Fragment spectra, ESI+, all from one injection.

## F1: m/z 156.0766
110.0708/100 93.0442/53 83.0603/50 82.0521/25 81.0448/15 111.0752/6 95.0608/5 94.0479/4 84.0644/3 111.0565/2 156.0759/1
Level 2: histidine | C6H9N3O2 | [M+H]+ | NC(Cc1cnc[nH]1)C(=O)O. Class: Organic acids and derivatives > Carboxylic acids and derivatives. It comes off at 24 s.
Peaks:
  156.0759: precursor
  110.0708: C5H8N3+ histidine immonium
  95.0608: C5H7N2+ (loss of CH3NO2)
  93.0442: C5H5N2+ (loss of CH5NO2)
  83.0603: C4H7N2+ from *Cc1cnc[nH]1
  81.0448: C4H5N2+ from *Cc1cnc[nH]1

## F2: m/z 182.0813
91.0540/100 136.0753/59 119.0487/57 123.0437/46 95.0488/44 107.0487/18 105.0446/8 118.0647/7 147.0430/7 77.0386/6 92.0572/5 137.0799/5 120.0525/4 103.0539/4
C9H11NO3, seen as [M+H]+. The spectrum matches Tyrosine, NC(Cc1ccc(O)cc1)C(=O)O (MSI level 2). A positional isomer or stereoisomer could give the same spectrum. Class: Organic acids and derivatives / Carboxylic acids and derivatives. It comes off at 28 s.
Peaks:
  147.0430: C9H7O2+ (loss of H2O + NH3)
  136.0753: C8H10NO+ tyrosine immonium
  119.0487: C8H7O+ (loss of CH5NO2)
  118.0647: C8H8N+ (loss of CH2O2 + H2O)
  107.0487: C7H7O+ hydroxybenzyl
  103.0539: C8H7+ (loss of CH5NO3)
  95.0488: C6H7O+ from *c1ccc(O)cc1
  91.0540: C7H7+ benzyl/tropylium
  77.0386: C6H5+ phenyl

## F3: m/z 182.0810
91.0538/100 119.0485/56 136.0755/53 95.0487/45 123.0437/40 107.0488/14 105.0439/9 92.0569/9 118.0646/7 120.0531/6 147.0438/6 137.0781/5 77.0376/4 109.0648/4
[M+H]+ of Tyrosine (C9H11NO3); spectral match. NC(Cc1ccc(O)cc1)C(=O)O. Class: Organic acids and derivatives / Carboxylic acids and derivatives. It comes off at 39 s.
Peaks:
  147.0438: C9H7O2+ (loss of H2O + NH3)
  136.0755: C8H10NO+ tyrosine immonium
  119.0485: C8H7O+ (loss of CH5NO2)
  118.0646: C8H8N+ (loss of CH2O2 + H2O)
  109.0648: C7H9O+ from *Cc1ccc(O)cc1
  107.0488: C7H7O+ hydroxybenzyl
  95.0487: C6H7O+ from *c1ccc(O)cc1
  91.0538: C7H7+ benzyl/tropylium
  77.0376: C6H5+ phenyl

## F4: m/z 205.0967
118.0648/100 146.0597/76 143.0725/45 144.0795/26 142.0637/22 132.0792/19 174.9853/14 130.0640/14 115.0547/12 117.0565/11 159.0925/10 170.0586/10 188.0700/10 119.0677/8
[M+H]+, C11H12N2O2, NC(Cc1c[nH]c2ccccc12)C(=O)O, Tryptophan [level 2]. Class: Organoheterocyclic compounds > Indoles and derivatives. It comes off at 100 s.
Peaks:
  188.0700: C11H10NO2+ (loss of NH3)
  146.0597: C9H8NO+ (loss of C2H5NO)
  144.0795: C10H10N+ (loss of CH3NO2)
  143.0725: C10H9N+•
  130.0640: C9H8N+ indolylmethyl (quinolinium)
  118.0648: C8H8N+ from *c1c[nH]c2ccccc12
  117.0565: C8H7N+•
  115.0547: C9H7+ (loss of C2H6N2O2)

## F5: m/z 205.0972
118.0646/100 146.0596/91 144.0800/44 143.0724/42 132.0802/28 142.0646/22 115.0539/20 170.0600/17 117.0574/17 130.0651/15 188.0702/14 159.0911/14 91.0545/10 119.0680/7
[M+H]+, C11H12N2O2, O=C(O)C(N)Cc1c[nH]c2ccccc12, Tryptophan [level 2]. Class: Organoheterocyclic compounds / Indoles and derivatives. It comes off at 101 s.
Peaks:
  188.0702: C11H10NO2+ (loss of NH3)
  170.0600: C11H8NO+ (loss of H2O + NH3)
  159.0911: C10H11N2+ tryptophan immonium
  146.0596: C9H8NO+ (loss of C2H5NO)
  144.0800: C10H10N+ (loss of CH3NO2)
  143.0724: C10H9N+•
  142.0646: C10H8N+ (loss of CH5NO2)
  132.0802: C9H10N+ from *Cc1c[nH]c2ccccc12
  130.0651: C9H8N+ indolylmethyl (quinolinium)
  118.0646: C8H8N+ from *c1c[nH]c2ccccc12
  117.0574: C8H7N+•
  115.0539: C9H7+ (loss of C2H6N2O2)
  91.0545: C7H7+ (loss of C4H6N2O2)

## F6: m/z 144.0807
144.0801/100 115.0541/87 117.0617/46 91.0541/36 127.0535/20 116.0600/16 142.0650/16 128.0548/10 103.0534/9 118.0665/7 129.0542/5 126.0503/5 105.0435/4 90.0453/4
The ion is C10H10N+. Likely class: Indoles and derivatives. It comes off at 134 s.
Peaks:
  144.0801: precursor
  127.0535: C10H7+ (loss of NH3)
  115.0541: C9H7+ (loss of CH3N)
  103.0534: C8H7+ (loss of C2H3N)
  91.0541: C7H7+ (loss of C3H3N)

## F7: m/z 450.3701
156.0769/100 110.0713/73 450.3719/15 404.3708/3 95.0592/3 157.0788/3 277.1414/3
Putatively His-C20:0 (C26H47N3O3, [M+H]+): C(CCCCCCCCCCCCCCCC)CCC(=O)NC(Cc1ncc[nH]1)C(=O)O Branching and double-bond position are not determined by this spectrum. It comes off at 449 s.
Peaks:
  450.3719: precursor
  156.0769: C6H10N3O2+
  110.0713: C5H8N3+
  95.0592: C5H7N2+

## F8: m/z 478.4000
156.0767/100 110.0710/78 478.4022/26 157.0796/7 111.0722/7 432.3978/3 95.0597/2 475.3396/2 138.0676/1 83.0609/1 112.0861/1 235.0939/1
[M+H]+ of C28H51N3O3; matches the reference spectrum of CCCCCCCCCCCCCCCCCCCCCC(=O)NC(Cc1ncc[nH]1)C(=O)O. The spectrum does not place double bonds or branches. It comes off at 480 s.
Peaks:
  478.4022: precursor
  156.0767: C6H10N3O2+
  112.0861: C5H10N3+
  110.0710: C5H8N3+
  95.0597: C5H7N2+
  83.0609: C4H7N2+

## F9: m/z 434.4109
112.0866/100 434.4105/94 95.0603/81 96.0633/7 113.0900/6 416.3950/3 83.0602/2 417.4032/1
Likely formula C27H51N3O ([M+H]+, ion C27H52N3O+). Likely class: Fatty Acyls. It comes off at 490 s.
Peaks:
  434.4105: precursor
  112.0866: C5H10N3+
  95.0603: C5H7N2+
Candidates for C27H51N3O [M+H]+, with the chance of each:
  14% histamine-C22:0, CCCCCCCCCCCCCCCCCCCCCC(=O)NCCc1ncc[nH]1
  86% other

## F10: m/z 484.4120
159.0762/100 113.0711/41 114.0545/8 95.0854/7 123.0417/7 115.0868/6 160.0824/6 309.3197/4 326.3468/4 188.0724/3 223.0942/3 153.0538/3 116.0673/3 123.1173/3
Neutral formula C27H53N3O4 ([M+H]+); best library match Citrulline-C21:0, SMILES CCCCCCCCCCCCCCCCCCCCC(=O)NC(CCCNC(N)=O)C(=O)O. The spectrum does not place double bonds or branches. It comes off at 535 s.
Peaks:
  159.0762: C6H11N2O3+
  123.1173: C9H15+
  115.0868: C5H11N2O+
  114.0545: C5H8NO2+
  113.0711: C5H9N2O+
  95.0854: C7H11+

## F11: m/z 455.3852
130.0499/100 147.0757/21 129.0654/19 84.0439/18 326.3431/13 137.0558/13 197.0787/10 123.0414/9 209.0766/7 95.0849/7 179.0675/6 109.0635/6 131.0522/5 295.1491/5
Likely formula C26H50N2O4 ([M+H]+, ion C26H51N2O4+). Likely class: Carboxylic acids and derivatives. It comes off at 540 s.
Peaks:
  147.0757: C5H11N2O3+
  137.0558: C3H9N2O4+
  130.0499: C5H8NO3+
  129.0654: C5H9N2O2+
  95.0849: C7H11+
  84.0439: C4H6NO+
Candidates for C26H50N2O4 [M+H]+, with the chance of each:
  11% 5-amino-2-(henicosanoylamino)-5-oxopentanoic acid, CCCCCCCCCCCCCCCCCCCCC(=O)NC(CCC(N)=O)C(=O)O (in silico)
  89% other

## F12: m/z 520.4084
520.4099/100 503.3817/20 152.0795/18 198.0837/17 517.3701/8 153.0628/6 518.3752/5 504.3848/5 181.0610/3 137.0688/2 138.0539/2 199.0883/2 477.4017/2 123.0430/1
Likely formula C28H55N3O4 ([M+Na]+, ion C28H55N3NaO4+). Likely class: Carboxylic acids and derivatives. It comes off at 554 s.
Peaks:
  520.4099: precursor
  503.3817: C28H52N2NaO4+ (loss of NH3)
  477.4017: C27H54N2NaO3+ (loss of HNCO)
  198.0837: C6H13N3NaO3+
  181.0610: C8H9N2O3+
  153.0628: C5H10N2NaO2+
  152.0795: C5H11N3NaO+
  138.0539: C7H8NO2+
  137.0688: C5H10N2NaO+
Candidates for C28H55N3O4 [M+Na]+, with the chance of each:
  19% Citrulline-C22:0, CCCCCCCCCCCCCCCCCCCCCC(=O)NC(CCCNC(N)=O)C(=O)O (in silico)
  81% other

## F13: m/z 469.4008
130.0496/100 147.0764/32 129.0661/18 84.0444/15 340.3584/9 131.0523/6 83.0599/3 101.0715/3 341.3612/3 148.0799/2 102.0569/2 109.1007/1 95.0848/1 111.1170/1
The ion is C27H53N2O4+. Likely class: Carboxylic acids and derivatives. It comes off at 557 s.
Peaks:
  147.0764: C5H11N2O3+
  130.0496: C5H8NO3+
  129.0661: C5H9N2O2+
  84.0444: C4H6NO+

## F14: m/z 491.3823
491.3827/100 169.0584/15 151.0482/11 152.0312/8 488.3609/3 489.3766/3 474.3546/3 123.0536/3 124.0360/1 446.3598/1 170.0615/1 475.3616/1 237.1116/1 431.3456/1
Likely formula C27H52N2O4 ([M+Na]+, ion C27H52N2NaO4+). Likely class: Carboxylic acids and derivatives. It comes off at 557 s.
Peaks:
  474.3546: C27H49NNaO4+ (loss of NH3)
  446.3598: C26H49NNaO3+ (loss of CH3NO)
  237.1116: C13H17O4+
  169.0584: C5H10N2NaO3+
  152.0312: C5H7NNaO3+
  151.0482: C5H8N2NaO2+
  124.0360: C4H7NNaO2+
Candidates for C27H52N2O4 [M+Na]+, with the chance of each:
  21% Gln-C22:0, CCCCCCCCCCCCCCCCCCCCCC(=O)NC(CCC(N)=O)C(=O)O (in silico)
  79% other

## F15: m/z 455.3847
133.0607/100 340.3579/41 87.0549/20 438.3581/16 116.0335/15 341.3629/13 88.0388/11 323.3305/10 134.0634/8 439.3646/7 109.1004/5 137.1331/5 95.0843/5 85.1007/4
Likely formula C26H50N2O4 ([M+H]+, ion C26H51N2O4+). Likely class: Carboxylic acids and derivatives. It comes off at 559 s.
Peaks:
  438.3581: C26H48NO4+ (loss of NH3)
  340.3579: C22H46NO+ (loss of C4H5NO3)
  323.3305: C22H43O+ (loss of C4H8N2O3)
  137.1331: C10H17+
  133.0607: C4H9N2O3+
  116.0335: C4H6NO3+
  109.1004: C8H13+
  88.0388: C3H6NO2+
  87.0549: C3H7N2O+
  85.1007: C6H13+
Candidates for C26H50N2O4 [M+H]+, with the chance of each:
  11% 4-amino-2-(docosanoylamino)-4-oxobutanoic acid, CCCCCCCCCCCCCCCCCCCCCC(=O)NC(CC(N)=O)C(=O)O (in silico)
  89% other

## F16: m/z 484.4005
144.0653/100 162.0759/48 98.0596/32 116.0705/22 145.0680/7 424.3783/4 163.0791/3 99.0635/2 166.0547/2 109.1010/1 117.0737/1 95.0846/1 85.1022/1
Likely formula C28H53NO5 ([M+H]+, ion C28H54NO5+). Likely class: Fatty Acyls. It comes off at 565 s.
Peaks:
  424.3783: C26H50NO3+ (loss of C2H4O2)
  162.0759: C6H12NO4+
  144.0653: C6H10NO3+
  116.0705: C5H10NO2+
  98.0596: C5H8NO+
Candidates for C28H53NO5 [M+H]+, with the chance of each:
  19% 2-(docosanoylamino)hexanedioic acid, CCCCCCCCCCCCCCCCCCCCCC(=O)NC(CCCC(=O)O)C(=O)O (in silico)
  81% other

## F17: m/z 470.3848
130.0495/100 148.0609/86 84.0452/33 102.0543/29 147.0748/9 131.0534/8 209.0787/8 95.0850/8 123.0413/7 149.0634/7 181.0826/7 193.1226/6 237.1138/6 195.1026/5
Likely formula C27H51NO5 ([M+H]+, ion C27H52NO5+). Likely class: Carboxylic acids and derivatives. It comes off at 565 s.
Peaks:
  193.1226: C12H17O2+
  148.0609: C5H10NO4+
  130.0495: C5H8NO3+
  102.0543: C4H8NO2+
  95.0850: C7H11+
Candidates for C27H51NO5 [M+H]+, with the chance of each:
  11% Glu-C22:0, CCCCCCCCCCCCCCCCCCCCCC(=O)NC(CCC(=O)O)C(=O)O (in silico)
  89% other

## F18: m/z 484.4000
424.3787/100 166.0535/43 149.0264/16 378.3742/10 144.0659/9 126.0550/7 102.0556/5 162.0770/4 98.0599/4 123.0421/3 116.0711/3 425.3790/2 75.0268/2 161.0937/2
Likely formula C28H53NO5 ([M+H]+, ion C28H54NO5+). Likely class: Fatty Acyls. It comes off at 570 s.
Peaks:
  424.3787: C26H50NO3+ (loss of C2H4O2)
  144.0659: C6H10NO3+
  126.0550: C6H8NO2+
  102.0556: C4H8NO2+
Candidates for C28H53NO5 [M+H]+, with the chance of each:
  11% 2-(docosanoylamino)hexanedioic acid, CCCCCCCCCCCCCCCCCCCCCC(=O)NC(CCCC(=O)O)C(=O)O (in silico)
  89% other

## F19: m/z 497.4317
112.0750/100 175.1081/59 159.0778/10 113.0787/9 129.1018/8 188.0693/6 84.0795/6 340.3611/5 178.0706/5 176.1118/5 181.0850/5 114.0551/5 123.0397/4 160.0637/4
The ion is C29H57N2O4+. It comes off at 571 s.
Peaks:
  181.0850: C10H13O3+
  175.1081: C7H15N2O3+
  129.1018: C6H13N2O+
  114.0551: C5H8NO2+
  112.0750: C6H10NO+
Candidates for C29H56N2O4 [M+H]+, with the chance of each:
  40% 6-(dodecanoylamino)-2-(undecanoylamino)hexanoic acid, CCCCCCCCCCCC(=O)NCCCCC(NC(=O)CCCCCCCCCC)C(=O)O
  60% other

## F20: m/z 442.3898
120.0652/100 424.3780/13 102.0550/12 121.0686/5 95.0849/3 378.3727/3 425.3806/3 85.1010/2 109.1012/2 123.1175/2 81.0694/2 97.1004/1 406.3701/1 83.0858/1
The ion is C26H52NO4+. Likely class: Carboxylic acids and derivatives. It comes off at 573 s.
Peaks:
  424.3780: C26H50NO3+ (loss of H2O)
  120.0652: C4H10NO3+
  102.0550: C4H8NO2+

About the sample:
MS platform: maXis
Preparation in this study: Fatty acids chemically coupled to amines; crude mixtures analysed by LC-MS/MS on a Bruker maXis Q-ToF in positive mode, Kinetex polar C18 column, water/acetonitrile with 0.1% formic acid gradient.
This injection: material: synthetic N-acyl amide mixture from C22:0 fatty acid; method: LC-MS/MS positive mode, maXis Q-ToF; run type: standard
Data set: Synthetic mixtures of acyl amides
